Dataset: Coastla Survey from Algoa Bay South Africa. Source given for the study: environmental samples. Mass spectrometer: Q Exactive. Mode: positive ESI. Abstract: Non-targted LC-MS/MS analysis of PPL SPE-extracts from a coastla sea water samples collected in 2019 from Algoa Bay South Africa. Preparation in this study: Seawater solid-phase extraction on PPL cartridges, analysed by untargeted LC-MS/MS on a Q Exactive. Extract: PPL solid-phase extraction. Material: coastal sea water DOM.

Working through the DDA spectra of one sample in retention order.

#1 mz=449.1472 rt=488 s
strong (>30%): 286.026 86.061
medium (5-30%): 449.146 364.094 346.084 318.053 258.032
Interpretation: C22H26ClN2O6+; most likely C22H25ClN2O6 as [M+H]+. No structure assigned. Estimated probability 0.97.
Ranked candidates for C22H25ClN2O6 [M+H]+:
- CCOC(=O)c1c(COCCNC(C)=O)nc(C)c(C(=O)OC)c1-c1ccccc1Cl (in silico), p=0.20
- none of these, p=0.80
Peak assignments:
- 86.061 C4H8NO+
- 258.032 C14H9ClNO2+
- 286.026 C15H9ClNO3+
- 318.053 C16H13ClNO4+
- 346.084 C18H17ClNO4+
- 364.094 C18H19ClNO5+ loss of C4H7NO
- 449.146 C22H26ClN2O6+ precursor

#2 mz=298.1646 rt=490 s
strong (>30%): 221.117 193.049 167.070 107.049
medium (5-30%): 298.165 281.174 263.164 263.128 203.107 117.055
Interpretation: C15H24NO5+; most likely C15H20O5 as [M+NH4]+. No structure assigned. Estimated probability 0.98.
Peak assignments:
- 107.049 C7H7O+
- 117.055 C5H9O3+
- 167.070 C9H11O3+
- 203.107 C13H15O2+ loss of C2H9NO3
- 221.117 C13H17O3+ loss of C2H7NO2
- 263.128 C15H19O4+ loss of H2O + NH3
- 298.165 C15H24NO5+ precursor

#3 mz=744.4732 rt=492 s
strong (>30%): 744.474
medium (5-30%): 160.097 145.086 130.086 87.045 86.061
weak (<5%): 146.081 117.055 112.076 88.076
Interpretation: Formula only (level 4): ion C35H70NO15+; adduct uncertain.
Peak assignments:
- 86.061 C4H8NO+
- 87.045 C4H7O2+
- 88.076 C4H10NO+
- 112.076 C6H10NO+
- 117.055 C5H9O3+
- 130.086 C6H12NO2+
- 145.086 C7H13O3+
- 146.081 C6H12NO3+
- 160.097 C7H14NO3+
- 744.474 C35H70NO15+ precursor

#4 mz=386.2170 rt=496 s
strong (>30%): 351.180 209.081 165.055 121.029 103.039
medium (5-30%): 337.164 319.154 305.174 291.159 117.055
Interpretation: C19H32NO7+; most likely C19H28O7 as [M+NH4]+. No structure assigned. Estimated probability 0.94.
Peak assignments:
- 103.039 C4H7O3+
- 117.055 C5H9O3+
- 121.029 C7H5O2+
- 165.055 C9H9O3+
- 209.081 C11H13O4+
- 291.159 C17H23O4+ loss of C2H9NO3
- 305.174 C18H25O4+ loss of CH7NO3
- 319.154 C18H23O5+ loss of CH9NO2
- 351.180 C19H27O6+ loss of H2O + NH3

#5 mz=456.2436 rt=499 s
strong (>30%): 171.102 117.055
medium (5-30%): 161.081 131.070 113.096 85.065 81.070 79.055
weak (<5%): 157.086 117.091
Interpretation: C19H38NO11+; most likely C19H34O11 as [M+NH4]+. No structure assigned. Estimated probability 0.86.
Peak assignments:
- 79.055 C6H7+
- 81.070 C6H9+
- 85.065 C5H9O+
- 113.096 C7H13O+
- 117.055 C5H9O3+
- 117.091 C6H13O2+
- 131.070 C6H11O3+
- 157.086 C8H13O3+
- 161.081 C7H13O4+
- 171.102 C9H15O3+

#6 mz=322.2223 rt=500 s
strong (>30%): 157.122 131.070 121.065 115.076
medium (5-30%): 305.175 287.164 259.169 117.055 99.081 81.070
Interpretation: C15H32NO6+; most likely C15H28O6 as [M+NH4]+. No structure assigned. Estimated probability 0.99.
Peak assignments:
- 81.070 C6H9+
- 99.081 C6H11O+
- 115.076 C6H11O2+
- 117.055 C5H9O3+
- 121.065 C8H9O+
- 131.070 C6H11O3+
- 157.122 C9H17O2+

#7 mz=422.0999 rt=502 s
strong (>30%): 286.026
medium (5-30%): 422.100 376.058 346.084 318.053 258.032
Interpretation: [M+H]+ of C20H20ClNO7: O-Des[2-aminoethyl]-O-carboxymethyl dehydroamlodipine, CCOC(=O)c1c(COCC(=O)O)nc(C)c(C(=O)OC)c1-c1ccccc1Cl. Estimated probability 0.95.
Ranked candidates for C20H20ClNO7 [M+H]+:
- O-Des[2-aminoethyl]-O-carboxymethyl dehydroamlodipine, CCOC(=O)c1c(COCC(=O)O)nc(C)c(C(=O)OC)c1-c1ccccc1Cl, p=0.95
- none of these, p=0.05
Peak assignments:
- 258.032 C14H9ClNO2+
- 286.026 C15H9ClNO3+
- 318.053 C16H13ClNO4+
- 346.084 C18H17ClNO4+ (*Cc1nc(C)c(C(=O)OC)c(-c2ccccc2Cl)c1C(=O)OCC)
- 376.058 C18H15ClNO6+ loss of C2H6O
- 422.100 C20H21ClNO7+ precursor

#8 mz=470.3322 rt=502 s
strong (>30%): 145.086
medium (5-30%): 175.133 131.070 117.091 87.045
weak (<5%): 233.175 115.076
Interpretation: C22H48NO9+; most likely C22H44O9 as [M+NH4]+. No structure assigned. Estimated probability 0.85.
Peak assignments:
- 87.045 C4H7O2+
- 115.076 C6H11O2+
- 117.091 C6H13O2+
- 131.070 C6H11O3+
- 145.086 C7H13O3+
- 175.133 C9H19O3+
- 233.175 C12H25O4+

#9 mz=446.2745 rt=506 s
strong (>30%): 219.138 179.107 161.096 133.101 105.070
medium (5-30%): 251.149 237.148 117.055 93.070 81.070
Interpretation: Composition C22H40NO8+; not identified further. Estimated probability 0.92.
Peak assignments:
- 81.070 C6H9+
- 93.070 C7H9+
- 105.070 C8H9+
- 117.055 C5H9O3+
- 133.101 C10H13+
- 161.096 C11H13O+
- 179.107 C11H15O2+
- 219.138 C14H19O2+
- 237.148 C14H21O3+
- 251.149 C11H23O6+

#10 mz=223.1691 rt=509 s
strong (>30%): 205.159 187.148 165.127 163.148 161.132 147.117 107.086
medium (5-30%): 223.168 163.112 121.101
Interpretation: Composition C14H23O2+; not identified further. Estimated probability 1.00.
Peak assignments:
- 107.086 C8H11+
- 121.101 C9H13+
- 147.117 C11H15+ loss of C3H8O2
- 161.132 C12H17+ loss of C2H6O2
- 163.112 C11H15O+ loss of C3H8O
- 163.148 C12H19+ loss of C2H4O2
- 165.127 C11H17O+ loss of C3H6O
- 187.148 C14H19+ loss of 2 H2O
- 205.159 C14H21O+ loss of H2O
- 223.168 C14H23O2+ precursor

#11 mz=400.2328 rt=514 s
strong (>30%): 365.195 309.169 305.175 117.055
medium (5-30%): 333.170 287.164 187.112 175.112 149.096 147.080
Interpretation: C20H34NO7+; most likely C20H30O7 as [M+NH4]+. No structure assigned. Estimated probability 0.96.
Peak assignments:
- 117.055 C5H9O3+
- 147.080 C10H11O+
- 149.096 C10H13O+
- 175.112 C12H15O+
- 187.112 C13H15O+
- 287.164 C18H23O3+
- 305.175 C18H25O4+ loss of C2H9NO3
- 309.169 C17H25O5+ loss of C3H9NO2
- 333.170 C19H25O5+ loss of CH9NO2
- 365.195 C20H29O6+ loss of H2O + NH3

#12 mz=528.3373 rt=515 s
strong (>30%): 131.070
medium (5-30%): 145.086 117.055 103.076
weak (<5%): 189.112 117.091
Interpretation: C24H50NO11+; most likely C24H46O11 as [M+NH4]+. No structure assigned. Estimated probability 0.96.
Peak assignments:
- 103.076 C5H11O2+
- 117.055 C5H9O3+
- 117.091 C6H13O2+
- 131.070 C6H11O3+
- 145.086 C7H13O3+
- 189.112 C9H17O4+

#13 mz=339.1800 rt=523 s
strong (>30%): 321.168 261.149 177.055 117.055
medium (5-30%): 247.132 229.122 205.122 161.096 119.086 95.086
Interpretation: Composition C18H27O6+; not identified further. Estimated probability 0.96.
Peak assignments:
- 95.086 C7H11+
- 117.055 C5H9O3+
- 119.086 C9H11+
- 161.096 C11H13O+
- 177.055 C10H9O3+
- 205.122 C13H17O2+
- 229.122 C15H17O2+
- 247.132 C15H19O3+ loss of C3H8O3
- 261.149 C16H21O3+ loss of C2H6O3

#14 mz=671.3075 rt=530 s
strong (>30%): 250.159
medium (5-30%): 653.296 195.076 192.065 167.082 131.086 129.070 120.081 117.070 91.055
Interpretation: C37H43N4O8+; most likely C37H42N4O8 as [M+H]+. No structure assigned. Estimated probability 0.93.
Peak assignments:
- 91.055 C7H7+
- 117.070 C9H9+
- 120.081 C8H10N+
- 129.070 C10H9+
- 131.086 C10H11+
- 167.082 C8H11N2O2+
- 192.065 C10H10NO3+
- 195.076 C9H11N2O3+
- 250.159 C18H20N+
- 653.296 C37H41N4O7+ loss of H2O

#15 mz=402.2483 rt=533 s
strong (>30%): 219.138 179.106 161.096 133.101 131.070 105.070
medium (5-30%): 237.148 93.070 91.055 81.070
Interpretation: C20H36NO7+; most likely C20H32O7 as [M+NH4]+. No structure assigned. Estimated probability 0.97.
Peak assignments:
- 81.070 C6H9+
- 91.055 C7H7+
- 93.070 C7H9+
- 105.070 C8H9+
- 131.070 C6H11O3+
- 133.101 C10H13+
- 161.096 C11H13O+
- 179.106 C11H15O2+
- 219.138 C14H19O2+
- 237.148 C14H21O3+

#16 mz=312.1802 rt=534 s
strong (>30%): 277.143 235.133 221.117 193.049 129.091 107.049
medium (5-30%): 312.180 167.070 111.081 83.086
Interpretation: Composition C16H26NO5+; not identified further. Estimated probability 0.97.
Peak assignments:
- 83.086 C6H11+
- 107.049 C7H7O+
- 111.081 C7H11O+
- 129.091 C7H13O2+
- 167.070 C9H11O3+
- 221.117 C13H17O3+ loss of C3H9NO2
- 235.133 C14H19O3+ loss of C2H7NO2
- 277.143 C16H21O4+ loss of H2O + NH3
- 312.180 C16H26NO5+ precursor

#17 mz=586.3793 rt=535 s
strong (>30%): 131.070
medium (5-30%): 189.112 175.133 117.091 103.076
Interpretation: C27H56NO12+; most likely C27H52O12 as [M+NH4]+. No structure assigned. Class: Carboxylic acids and derivatives. Estimated probability 0.96.
Peak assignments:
- 103.076 C5H11O2+
- 117.091 C6H13O2+
- 131.070 C6H11O3+
- 175.133 C9H19O3+
- 189.112 C9H17O4+

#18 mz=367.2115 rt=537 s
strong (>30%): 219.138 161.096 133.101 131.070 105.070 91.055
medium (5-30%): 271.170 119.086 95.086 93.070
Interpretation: Composition C20H31O6+; not identified further. Estimated probability 1.00.
Peak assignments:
- 91.055 C7H7+
- 93.070 C7H9+
- 95.086 C7H11+
- 105.070 C8H9+
- 119.086 C9H11+
- 131.070 C6H11O3+
- 133.101 C10H13+
- 161.096 C11H13O+
- 219.138 C14H19O2+
- 271.170 C18H23O2+ loss of C2H8O4

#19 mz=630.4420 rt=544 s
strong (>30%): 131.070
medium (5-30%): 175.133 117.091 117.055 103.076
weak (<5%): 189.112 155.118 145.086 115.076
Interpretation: C30H64NO12+; most likely C30H60O12 as [M+NH4]+. No structure assigned. Estimated probability 0.94.
Ranked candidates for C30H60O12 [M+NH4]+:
- CC(O)COC(C)COC(C)COC(C)COC(C)COC(C)COC(C)COC(C)COC(C)COC(C)C(=O)O (in silico), p=0.09
- CC(O)COC(C)COC(C)COC(C)COC(C)COC(C)COC(C)COC(C)COC(C)COCCC(=O)O, p=0.06
- none of these, p=0.85
Peak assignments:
- 103.076 C5H11O2+
- 115.076 C6H11O2+
- 117.055 C5H9O3+
- 117.091 C6H13O2+
- 131.070 C6H11O3+
- 145.086 C7H13O3+
- 175.133 C9H19O3+
- 189.112 C9H17O4+

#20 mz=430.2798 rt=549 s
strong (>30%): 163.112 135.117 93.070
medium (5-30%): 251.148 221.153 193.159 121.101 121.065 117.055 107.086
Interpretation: Ion formula probably C22H40NO7+. Estimated probability 0.72.
Peak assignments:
- 93.070 C7H9+
- 107.086 C8H11+
- 117.055 C5H9O3+
- 121.065 C8H9O+
- 121.101 C9H13+
- 135.117 C10H15+
- 163.112 C11H15O+
- 193.159 C13H21O+
- 221.153 C14H21O2+
- 251.148 C11H23O6+

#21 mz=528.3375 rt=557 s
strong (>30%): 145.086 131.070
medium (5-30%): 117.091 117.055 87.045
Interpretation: C24H50NO11+; most likely C24H46O11 as [M+NH4]+. No structure assigned. Estimated probability 0.95.
Ranked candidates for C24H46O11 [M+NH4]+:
- C=CCOCCOCCOCCOCCOCCOCCOCCOCCOCCC(=O)OCC, p=0.13
- CCOC(=O)CCOCCOCCOCCOCCOCCOCCOCCOC1CCCCO1, p=0.12
- none of these, p=0.75
Peak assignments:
- 87.045 C4H7O2+
- 117.055 C5H9O3+
- 117.091 C6H13O2+
- 131.070 C6H11O3+
- 145.086 C7H13O3+

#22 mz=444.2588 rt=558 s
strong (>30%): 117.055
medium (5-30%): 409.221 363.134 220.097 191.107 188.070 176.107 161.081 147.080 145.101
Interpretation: C22H38NO8+; most likely C22H34O8 as [M+NH4]+. No structure assigned. Estimated probability 0.95.
Peak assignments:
- 117.055 C5H9O3+
- 145.101 C11H13+
- 147.080 C10H11O+
- 161.081 C7H13O4+
- 176.107 C11H14NO+
- 188.070 C11H10NO2+
- 191.107 C12H15O2+
- 220.097 C12H14NO3+
- 409.221 C22H33O7+ loss of H2O + NH3

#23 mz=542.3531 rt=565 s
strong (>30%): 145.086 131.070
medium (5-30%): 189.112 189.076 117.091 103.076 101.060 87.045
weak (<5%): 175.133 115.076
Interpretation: C25H52NO11+; most likely C25H48O11 as [M+NH4]+. No structure assigned. Estimated probability 0.93.
Peak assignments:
- 87.045 C4H7O2+
- 101.060 C5H9O2+
- 103.076 C5H11O2+
- 115.076 C6H11O2+
- 117.091 C6H13O2+
- 131.070 C6H11O3+
- 145.086 C7H13O3+
- 175.133 C9H19O3+
- 189.076 C8H13O5+
- 189.112 C9H17O4+

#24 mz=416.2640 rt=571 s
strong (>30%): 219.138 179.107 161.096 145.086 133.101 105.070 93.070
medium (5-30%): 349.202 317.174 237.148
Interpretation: C21H38NO7+; most likely C21H34O7 as [M+NH4]+. No structure assigned. Estimated probability 0.99.
Peak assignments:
- 93.070 C7H9+
- 105.070 C8H9+
- 133.101 C10H13+
- 145.086 C7H13O3+
- 161.096 C11H13O+
- 179.107 C11H15O2+
- 219.138 C14H19O2+
- 237.148 C14H21O3+
- 317.174 C19H25O4+ loss of C2H13NO3
- 349.202 C20H29O5+ loss of CH9NO2

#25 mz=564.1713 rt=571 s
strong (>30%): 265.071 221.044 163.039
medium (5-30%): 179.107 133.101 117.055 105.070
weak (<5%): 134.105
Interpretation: C26H30NO13+; most likely C26H26O13 as [M+NH4]+. No structure assigned. Estimated probability 0.97.
Peak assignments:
- 105.070 C8H9+
- 117.055 C5H9O3+
- 133.101 C10H13+
- 163.039 C9H7O3+
- 179.107 C11H15O2+
- 221.044 C11H9O5+
- 265.071 C13H13O6+

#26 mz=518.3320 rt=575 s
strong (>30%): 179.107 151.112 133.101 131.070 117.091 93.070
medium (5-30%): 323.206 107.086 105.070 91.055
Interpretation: C26H48NO9+; most likely C26H44O9 as [M+NH4]+. No structure assigned. Estimated probability 0.95.
Peak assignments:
- 91.055 C7H7+
- 93.070 C7H9+
- 105.070 C8H9+
- 107.086 C8H11+
- 117.091 C6H13O2+
- 131.070 C6H11O3+
- 133.101 C10H13+
- 151.112 C10H15O+
- 179.107 C11H15O2+
- 323.206 C15H31O7+

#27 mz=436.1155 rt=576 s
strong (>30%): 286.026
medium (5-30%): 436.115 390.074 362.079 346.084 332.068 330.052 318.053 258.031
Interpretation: C21H23ClNO7+; most likely C21H22ClNO7 as [M+H]+. No structure assigned. Class: Benzene and substituted derivatives. Estimated probability 0.98.
Ranked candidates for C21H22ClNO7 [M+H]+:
- CCOC(=O)c1c(COCC(=O)OC)nc(C)c(C(=O)OC)c1-c1ccccc1Cl (in silico), p=0.19
- CCOC(=O)c1c(C)nc(COCC(=O)O)c(C(=O)OCC)c1-c1ccccc1Cl (in silico), p=0.03
- none of these, p=0.78
Peak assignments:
- 258.031 C14H9ClNO2+
- 286.026 C15H9ClNO3+
- 318.053 C16H13ClNO4+
- 330.052 C17H13ClNO4+
- 332.068 C17H15ClNO4+
- 346.084 C18H17ClNO4+ loss of C3H6O3
- 362.079 C18H17ClNO5+ loss of C3H6O2
- 390.074 C19H17ClNO6+ loss of C2H6O
- 436.115 C21H23ClNO7+ precursor

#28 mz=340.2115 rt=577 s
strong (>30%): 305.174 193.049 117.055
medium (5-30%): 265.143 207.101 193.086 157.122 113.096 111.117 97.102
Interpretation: Composition C18H30NO5+; not identified further. Estimated probability 0.98.
Peak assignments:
- 97.102 C7H13+
- 111.117 C8H15+
- 113.096 C7H13O+
- 117.055 C5H9O3+
- 157.122 C9H17O2+
- 193.086 C11H13O3+
- 207.101 C12H15O3+
- 265.143 C15H21O4+ loss of C3H9NO
- 305.174 C18H25O4+ loss of H2O + NH3

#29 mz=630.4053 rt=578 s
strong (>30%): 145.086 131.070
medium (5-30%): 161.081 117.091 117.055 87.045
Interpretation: C29H60NO13+; most likely C29H56O13 as [M+NH4]+. No structure assigned. Estimated probability 0.93.
Peak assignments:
- 87.045 C4H7O2+
- 117.055 C5H9O3+
- 117.091 C6H13O2+
- 131.070 C6H11O3+
- 145.086 C7H13O3+
- 161.081 C7H13O4+

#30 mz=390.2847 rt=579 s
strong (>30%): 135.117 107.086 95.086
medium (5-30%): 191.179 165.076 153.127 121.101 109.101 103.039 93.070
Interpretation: C20H40NO6+; most likely C20H36O6 as [M+NH4]+. No structure assigned. Estimated probability 0.98.
Peak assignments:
- 93.070 C7H9+
- 95.086 C7H11+
- 103.039 C4H7O3+
- 107.086 C8H11+
- 109.101 C8H13+
- 121.101 C9H13+
- 135.117 C10H15+
- 153.127 C10H17O+
- 165.076 C6H13O5+
- 191.179 C14H23+
